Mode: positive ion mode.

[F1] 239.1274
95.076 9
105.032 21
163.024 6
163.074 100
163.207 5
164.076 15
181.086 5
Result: C13H19O4+; most likely C13H18O4 as [M+H]+. No structure assigned. Likely class: Benzene and substituted derivatives. (p = 0.98). Retention time: 54 s.
Peak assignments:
  181.086 C10H13O3+
  163.074 C10H11O2+
  105.032 C7H5O+
Chance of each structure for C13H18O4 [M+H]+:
  1-(2-hydroxypropoxy)propan-2-yl benzoate, CC(O)COCC(C)OC(=O)c1ccccc1 0.30
  3-(3-hydroxypropoxy)propyl benzoate, O=C(OCCCOCCCO)c1ccccc1 0.12
  2-(2-hydroxypropoxy)propyl benzoate, CC(O)COC(C)COC(=O)c1ccccc1 0.06
  1-(1-hydroxypropan-2-yloxy)propan-2-yl benzoate, CC(CO)OCC(C)OC(=O)c1ccccc1 0.06
  2-(1-hydroxypropan-2-yloxy)propyl benzoate, CC(CO)OC(C)COC(=O)c1ccccc1 0.03
  something else 0.43

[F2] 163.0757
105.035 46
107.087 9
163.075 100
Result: The ion is C10H11O2+. May be an in-source fragment. (p = 1.00). Retention time: 298 s.
Peak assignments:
  163.075 C10H11O2+ precursor
  107.087 C8H11+
  105.035 C7H5O+

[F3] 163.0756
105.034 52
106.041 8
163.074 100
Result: The ion is C10H11O2+. May be an in-source fragment. (p = 1.00). Retention time: 365 s.
Peak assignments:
  163.074 C10H11O2+ precursor
  105.034 C7H5O+

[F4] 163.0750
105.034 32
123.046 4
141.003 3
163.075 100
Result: The ion is C10H11O2+. May be an in-source fragment. (p = 0.98). Retention time: 367 s.
Peak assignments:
  163.075 C10H11O2+ precursor
  123.046 C7H7O2+
  105.034 C7H5O+

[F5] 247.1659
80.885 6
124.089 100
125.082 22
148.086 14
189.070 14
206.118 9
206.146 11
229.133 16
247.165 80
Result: The ion is C12H19N6+. (p = 0.95). Retention time: 449 s.
Peak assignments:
  247.165 C12H19N6+ precursor
  148.086 C8H10N3+
  125.082 C5H9N4+
  124.089 C6H10N3+

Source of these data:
Instrument: maXis
Sample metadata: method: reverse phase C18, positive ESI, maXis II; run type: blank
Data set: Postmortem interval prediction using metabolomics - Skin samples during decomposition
